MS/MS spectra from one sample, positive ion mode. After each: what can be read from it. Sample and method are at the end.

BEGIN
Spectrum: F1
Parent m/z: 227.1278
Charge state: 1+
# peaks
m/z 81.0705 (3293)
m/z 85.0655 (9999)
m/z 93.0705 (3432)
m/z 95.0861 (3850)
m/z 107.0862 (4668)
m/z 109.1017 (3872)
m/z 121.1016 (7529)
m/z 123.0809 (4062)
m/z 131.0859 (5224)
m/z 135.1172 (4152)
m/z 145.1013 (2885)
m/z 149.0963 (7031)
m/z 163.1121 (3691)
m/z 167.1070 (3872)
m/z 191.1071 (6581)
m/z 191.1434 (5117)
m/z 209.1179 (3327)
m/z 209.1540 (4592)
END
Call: The ion is C12H19O4+. RT = 14.1 min.
Peak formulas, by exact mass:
  81.0705: C6H9+ (loss of C6H10O4)
  85.0655: C5H9O+ (loss of C7H10O3)
  93.0705: C7H9+ (loss of C5H10O4)
  95.0861: C7H11+ (loss of C5H8O4)
  107.0862: C8H11+ (loss of C4H8O4)
  109.1017: C8H13+ (loss of C4H6O4)
  121.1016: C9H13+ (loss of C3H6O4)
  123.0809: C8H11O+ (loss of C4H8O3)
  131.0859: C10H11+ (loss of C2H8O4)
  135.1172: C10H15+ (loss of C2H4O4)
  145.1013: C11H13+ (loss of CH6O4)
  149.0963: C10H13O+ (loss of C2H6O3)
  163.1121: C11H15O+ (loss of CH2O2 + H2O)
  167.1070: C10H15O2+ (loss of C2H4O2)
  191.1071: C12H15O2+ (loss of 2 H2O)
  209.1179: C12H17O3+ (loss of H2O)

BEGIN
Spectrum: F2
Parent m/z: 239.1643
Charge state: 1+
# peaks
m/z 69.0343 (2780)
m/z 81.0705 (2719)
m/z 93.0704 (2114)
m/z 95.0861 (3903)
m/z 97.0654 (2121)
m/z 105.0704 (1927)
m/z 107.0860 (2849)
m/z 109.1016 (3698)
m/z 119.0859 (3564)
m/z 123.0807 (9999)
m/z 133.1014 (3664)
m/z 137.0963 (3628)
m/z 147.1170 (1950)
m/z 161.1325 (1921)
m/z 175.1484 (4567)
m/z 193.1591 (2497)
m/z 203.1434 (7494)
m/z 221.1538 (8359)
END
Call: The ion is C14H23O3+. RT = 14.1 min.
Peak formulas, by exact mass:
  69.0343: C4H5O+ (loss of C10H18O2)
  81.0705: C6H9+ (loss of C8H14O3)
  93.0704: C7H9+ (loss of C7H14O3)
  95.0861: C7H11+ (loss of C7H12O3)
  97.0654: C6H9O+ (loss of C8H14O2)
  105.0704: C8H9+ (loss of C6H14O3)
  107.0860: C8H11+ (loss of C6H12O3)
  109.1016: C8H13+ (loss of C6H10O3)
  119.0859: C9H11+ (loss of C5H12O3)
  123.0807: C8H11O+ (loss of C6H12O2)
  133.1014: C10H13+ (loss of C4H10O3)
  137.0963: C9H13O+ (loss of C5H10O2)
  147.1170: C11H15+ (loss of C3H8O3)
  161.1325: C12H17+ (loss of C2H6O3)
  175.1484: C13H19+ (loss of CH2O2 + H2O)
  193.1591: C13H21O+ (loss of CH2O2)
  203.1434: C14H19O+ (loss of 2 H2O)
  221.1538: C14H21O2+ (loss of H2O)

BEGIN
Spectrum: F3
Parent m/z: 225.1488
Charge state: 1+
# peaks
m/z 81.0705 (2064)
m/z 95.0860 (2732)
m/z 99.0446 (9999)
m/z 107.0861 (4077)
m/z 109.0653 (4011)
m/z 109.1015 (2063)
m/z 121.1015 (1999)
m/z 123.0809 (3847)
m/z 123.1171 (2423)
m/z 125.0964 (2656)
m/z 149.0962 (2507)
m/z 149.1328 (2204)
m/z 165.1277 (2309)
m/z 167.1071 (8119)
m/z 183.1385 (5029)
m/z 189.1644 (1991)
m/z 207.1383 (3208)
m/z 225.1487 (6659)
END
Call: The ion is C13H21O3+. RT = 14.1 min.
Peak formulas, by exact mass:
  81.0705: C6H9+ (loss of C7H12O3)
  95.0860: C7H11+ (loss of C6H10O3)
  99.0446: C5H7O2+ (loss of C8H14O)
  107.0861: C8H11+ (loss of C5H10O3)
  109.0653: C7H9O+ (loss of C6H12O2)
  109.1015: C8H13+ (loss of C5H8O3)
  121.1015: C9H13+ (loss of C4H8O3)
  123.0809: C8H11O+ (loss of C5H10O2)
  123.1171: C9H15+ (loss of C4H6O3)
  125.0964: C8H13O+ (loss of C5H8O2)
  149.0962: C10H13O+ (loss of C3H8O2)
  149.1328: C11H17+ (loss of C2H4O3)
  165.1277: C11H17O+ (loss of C2H4O2)
  167.1071: C10H15O2+ (loss of C3H6O)
  183.1385: C11H19O2+ (loss of C2H2O)
  207.1383: C13H19O2+ (loss of H2O)
  225.1487: precursor

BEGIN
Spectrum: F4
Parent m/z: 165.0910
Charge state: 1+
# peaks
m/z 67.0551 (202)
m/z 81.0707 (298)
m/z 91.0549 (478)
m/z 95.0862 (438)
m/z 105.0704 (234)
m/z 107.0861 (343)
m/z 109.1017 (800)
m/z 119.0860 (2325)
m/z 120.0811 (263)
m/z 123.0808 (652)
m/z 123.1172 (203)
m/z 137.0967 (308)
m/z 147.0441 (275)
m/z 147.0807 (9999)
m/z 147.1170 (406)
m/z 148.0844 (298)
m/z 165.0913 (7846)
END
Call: The ion is C10H13O2+. RT = 14.2 min.
Peak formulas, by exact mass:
  91.0549: C7H7+ (loss of C3H6O2)
  95.0862: C7H11+ (loss of C3H2O2)
  109.1017: C8H13+ (loss of C2O2)
  119.0860: C9H11+ (loss of CH2O2)
  123.0808: C8H11O+ (loss of C2H2O)
  147.0807: C10H11O+ (loss of H2O)
  165.0913: precursor

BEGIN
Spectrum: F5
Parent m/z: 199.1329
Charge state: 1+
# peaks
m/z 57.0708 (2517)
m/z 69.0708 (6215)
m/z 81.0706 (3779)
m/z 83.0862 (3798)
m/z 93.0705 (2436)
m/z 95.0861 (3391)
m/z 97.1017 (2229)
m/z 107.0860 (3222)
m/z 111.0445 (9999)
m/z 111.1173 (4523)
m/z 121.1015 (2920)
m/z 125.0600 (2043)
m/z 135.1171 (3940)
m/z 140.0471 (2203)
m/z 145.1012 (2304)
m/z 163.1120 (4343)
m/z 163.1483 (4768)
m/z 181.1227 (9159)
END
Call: Ion C11H19O3+, likely [M+H]+ of C11H18O3; structure open. RT = 14.1 min.
Peak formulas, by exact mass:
  57.0708: C4H9+ (loss of C7H10O3)
  69.0708: C5H9+ (loss of C6H10O3)
  81.0706: C6H9+ (loss of C5H10O3)
  83.0862: C6H11+ (loss of C5H8O3)
  93.0705: C7H9+ (loss of C4H10O3)
  95.0861: C7H11+ (loss of C4H8O3)
  97.1017: C7H13+ (loss of C4H6O3)
  107.0860: C8H11+ (loss of C3H8O3)
  111.0445: C6H7O2+ (loss of C5H12O)
  111.1173: C8H15+ (loss of C3H4O3)
  121.1015: C9H13+ (loss of C2H6O3)
  125.0600: C7H9O2+ (loss of C4H10O)
  135.1171: C10H15+ (loss of CH2O2 + H2O)
  145.1012: C11H13+ (loss of 3 H2O)
  163.1120: C11H15O+ (loss of 2 H2O)
  181.1227: C11H17O2+ (loss of H2O)

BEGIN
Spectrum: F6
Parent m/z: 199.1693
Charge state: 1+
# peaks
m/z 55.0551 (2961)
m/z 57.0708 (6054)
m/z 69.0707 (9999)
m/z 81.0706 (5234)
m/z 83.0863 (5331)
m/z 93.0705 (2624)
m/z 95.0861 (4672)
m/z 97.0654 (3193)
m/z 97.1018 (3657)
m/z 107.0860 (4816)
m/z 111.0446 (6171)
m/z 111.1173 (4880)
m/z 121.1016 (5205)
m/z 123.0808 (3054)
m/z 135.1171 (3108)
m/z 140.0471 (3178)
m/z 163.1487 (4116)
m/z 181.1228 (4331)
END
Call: Ion C12H23O2+, likely [M+H]+ of C12H22O2; structure open. RT = 14.1 min.
Peak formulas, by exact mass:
  55.0551: C4H7+ (loss of C8H16O2)
  57.0708: C4H9+ (loss of C8H14O2)
  69.0707: C5H9+ (loss of C7H14O2)
  81.0706: C6H9+ (loss of C6H14O2)
  83.0863: C6H11+ (loss of C6H12O2)
  93.0705: C7H9+ (loss of C5H14O2)
  95.0861: C7H11+ (loss of C5H12O2)
  97.0654: C6H9O+ (loss of C6H14O)
  97.1018: C7H13+ (loss of C5H10O2)
  107.0860: C8H11+ (loss of C4H12O2)
  111.1173: C8H15+ (loss of C4H8O2)
  121.1016: C9H13+ (loss of C3H10O2)
  135.1171: C10H15+ (loss of C2H8O2)
  163.1487: C12H19+ (loss of 2 H2O)
Ranked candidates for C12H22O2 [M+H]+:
  5-Dodecanolide, CCCCCCCC1CCCC(=O)O1: 0.06
  oct-7-enyl 2-methylpropanoate, C=CCCCCCCOC(=O)C(C)C: 0.04
  something else: 0.90

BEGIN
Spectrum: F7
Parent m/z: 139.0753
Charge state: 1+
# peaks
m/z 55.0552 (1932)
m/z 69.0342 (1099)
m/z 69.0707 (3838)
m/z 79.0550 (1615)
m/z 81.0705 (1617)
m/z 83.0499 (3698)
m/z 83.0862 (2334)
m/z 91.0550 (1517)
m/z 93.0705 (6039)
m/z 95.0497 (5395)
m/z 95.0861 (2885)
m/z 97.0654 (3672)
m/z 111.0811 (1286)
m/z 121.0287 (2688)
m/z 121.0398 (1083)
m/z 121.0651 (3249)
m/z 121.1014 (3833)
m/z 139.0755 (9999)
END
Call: The ion is C8H11O2+. RT = 14.2 min.
Peak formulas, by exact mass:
  55.0552: C4H7+ (loss of C4H4O2)
  69.0342: C4H5O+ (loss of C4H6O)
  69.0707: C5H9+ (loss of C3H2O2)
  79.0550: C6H7+ (loss of C2H4O2)
  81.0705: C6H9+ (loss of C2H2O2)
  83.0499: C5H7O+ (loss of C3H4O)
  83.0862: C6H11+ (loss of C2O2)
  91.0550: C7H7+ (loss of CH4O2)
  93.0705: C7H9+ (loss of CH2O2)
  95.0497: C6H7O+ (loss of C2H4O)
  95.0861: C7H11+ (loss of CO2)
  97.0654: C6H9O+ (loss of C2H2O)
  111.0811: C7H11O+ (loss of CO)
  121.0651: C8H9O+ (loss of H2O)
  139.0755: precursor

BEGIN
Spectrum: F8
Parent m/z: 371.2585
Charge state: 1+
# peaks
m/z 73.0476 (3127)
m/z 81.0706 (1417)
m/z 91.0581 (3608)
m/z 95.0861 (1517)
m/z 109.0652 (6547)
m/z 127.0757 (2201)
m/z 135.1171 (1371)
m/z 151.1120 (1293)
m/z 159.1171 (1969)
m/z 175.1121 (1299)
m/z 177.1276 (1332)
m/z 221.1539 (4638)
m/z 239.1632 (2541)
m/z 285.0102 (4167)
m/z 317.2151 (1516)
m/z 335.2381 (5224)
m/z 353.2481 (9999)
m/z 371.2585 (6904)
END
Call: The ion is C24H35O3+. Likely class: Steroids and steroid derivatives. RT = 14.1 min.
Peak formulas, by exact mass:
  81.0706: C6H9+
  95.0861: C7H11+
  109.0652: C7H9O+
  127.0757: C7H11O2+
  135.1171: C10H15+
  151.1120: C10H15O+
  159.1171: C12H15+
  175.1121: C12H15O+ (loss of C12H20O2)
  177.1276: C12H17O+ (loss of C12H18O2)
  221.1539: C14H21O2+ (loss of C10H14O)
  335.2381: C24H31O+ (loss of 2 H2O)
  353.2481: C24H33O2+ (loss of H2O)
  371.2585: precursor

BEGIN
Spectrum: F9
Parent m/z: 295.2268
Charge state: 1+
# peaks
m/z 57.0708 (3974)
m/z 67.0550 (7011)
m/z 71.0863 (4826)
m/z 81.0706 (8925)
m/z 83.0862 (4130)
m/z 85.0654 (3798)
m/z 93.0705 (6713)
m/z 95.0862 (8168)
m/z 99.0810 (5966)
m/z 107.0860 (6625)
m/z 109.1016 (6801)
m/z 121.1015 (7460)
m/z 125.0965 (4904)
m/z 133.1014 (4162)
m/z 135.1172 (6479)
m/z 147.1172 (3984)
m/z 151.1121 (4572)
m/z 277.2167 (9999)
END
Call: The ion is C18H31O3+. RT = 14.1 min.
Peak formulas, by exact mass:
  57.0708: C4H9+
  67.0550: C5H7+
  71.0863: C5H11+
  81.0706: C6H9+
  83.0862: C6H11+
  85.0654: C5H9O+
  93.0705: C7H9+
  95.0862: C7H11+
  99.0810: C6H11O+ (loss of C12H20O2)
  107.0860: C8H11+ (loss of C10H20O3)
  109.1016: C8H13+ (loss of C10H18O3)
  121.1015: C9H13+ (loss of C9H18O3)
  125.0965: C8H13O+ (loss of C10H18O2)
  133.1014: C10H13+ (loss of C8H18O3)
  135.1172: C10H15+ (loss of C8H16O3)
  147.1172: C11H15+ (loss of C7H16O3)
  151.1121: C10H15O+ (loss of C8H16O2)
  277.2167: C18H29O2+ (loss of H2O)

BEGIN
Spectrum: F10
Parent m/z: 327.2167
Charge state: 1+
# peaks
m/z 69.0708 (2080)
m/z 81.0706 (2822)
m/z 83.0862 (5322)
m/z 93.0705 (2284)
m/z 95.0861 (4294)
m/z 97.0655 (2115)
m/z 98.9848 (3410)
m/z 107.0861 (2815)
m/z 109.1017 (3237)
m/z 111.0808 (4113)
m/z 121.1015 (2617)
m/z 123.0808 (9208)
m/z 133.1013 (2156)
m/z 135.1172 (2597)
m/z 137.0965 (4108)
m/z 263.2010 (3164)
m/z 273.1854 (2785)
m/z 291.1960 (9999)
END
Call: Ion C18H31O5+, likely [M+H]+ of C18H30O5; structure open. RT = 14.1 min.
Peak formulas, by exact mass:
  69.0708: C5H9+
  81.0706: C6H9+
  83.0862: C6H11+
  93.0705: C7H9+
  95.0861: C7H11+
  97.0655: C6H9O+
  107.0861: C8H11+
  109.1017: C8H13+
  111.0808: C7H11O+
  121.1015: C9H13+
  123.0808: C8H11O+
  133.1013: C10H13+ (loss of C8H18O5)
  135.1172: C10H15+ (loss of C8H16O5)
  137.0965: C9H13O+ (loss of C9H18O4)
  263.2010: C17H27O2+ (loss of CH2O2 + H2O)
  273.1854: C18H25O2+ (loss of 3 H2O)
  291.1960: C18H27O3+ (loss of 2 H2O)

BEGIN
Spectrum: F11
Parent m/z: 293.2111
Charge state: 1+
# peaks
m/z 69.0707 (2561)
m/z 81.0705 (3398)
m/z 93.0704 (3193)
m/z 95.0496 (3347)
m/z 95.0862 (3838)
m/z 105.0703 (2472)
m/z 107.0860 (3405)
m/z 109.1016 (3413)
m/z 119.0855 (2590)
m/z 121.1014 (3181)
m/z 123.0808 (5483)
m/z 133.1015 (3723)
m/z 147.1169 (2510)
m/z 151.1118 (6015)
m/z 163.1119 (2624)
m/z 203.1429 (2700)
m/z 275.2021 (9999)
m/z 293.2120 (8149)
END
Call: The ion is C18H29O3+. RT = 14.2 min.
Peak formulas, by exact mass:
  69.0707: C5H9+
  81.0705: C6H9+
  93.0704: C7H9+
  95.0496: C6H7O+ (loss of C12H22O2)
  95.0862: C7H11+ (loss of C11H18O3)
  105.0703: C8H9+ (loss of C10H20O3)
  107.0860: C8H11+ (loss of C10H18O3)
  109.1016: C8H13+ (loss of C10H16O3)
  119.0855: C9H11+ (loss of C9H18O3)
  121.1014: C9H13+ (loss of C9H16O3)
  123.0808: C8H11O+ (loss of C10H18O2)
  133.1015: C10H13+ (loss of C8H16O3)
  147.1169: C11H15+ (loss of C7H14O3)
  151.1118: C10H15O+ (loss of C8H14O2)
  163.1119: C11H15O+ (loss of C7H14O2)
  203.1429: C14H19O+ (loss of C4H10O2)
  275.2021: C18H27O2+ (loss of H2O)
  293.2120: precursor

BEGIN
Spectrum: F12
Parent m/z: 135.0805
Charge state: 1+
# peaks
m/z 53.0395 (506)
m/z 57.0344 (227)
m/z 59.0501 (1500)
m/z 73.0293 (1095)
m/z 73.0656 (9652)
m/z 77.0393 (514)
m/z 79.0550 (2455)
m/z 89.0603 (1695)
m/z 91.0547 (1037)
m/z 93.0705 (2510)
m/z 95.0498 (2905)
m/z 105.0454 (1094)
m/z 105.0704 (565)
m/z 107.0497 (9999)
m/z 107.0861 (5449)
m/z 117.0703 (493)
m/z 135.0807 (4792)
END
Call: The ion is C9H11O+. RT = 14.2 min.
Peak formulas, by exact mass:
  53.0395: C4H5+ (loss of C5H6O)
  59.0501: C3H7O+ (loss of C6H4)
  77.0393: C6H5+ (loss of C3H6O)
  79.0550: C6H7+ (loss of C3H4O)
  91.0547: C7H7+ (loss of C2H4O)
  93.0705: C7H9+ (loss of C2H2O)
  95.0498: C6H7O+ (loss of C3H4)
  105.0704: C8H9+ (loss of CH2O)
  107.0497: C7H7O+ (loss of C2H4)
  107.0861: C8H11+ (loss of CO)
  117.0703: C9H9+ (loss of H2O)
  135.0807: precursor

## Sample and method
Source: Mus musculus
Acquired on: Q-Exactive
Study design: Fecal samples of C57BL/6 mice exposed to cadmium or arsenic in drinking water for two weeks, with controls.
Run details: time: 2 weeks exposure; material: feces; method: nanoLC Q-Exactive positive DDA; medium: drinking water; strain: C57BL/6
Study: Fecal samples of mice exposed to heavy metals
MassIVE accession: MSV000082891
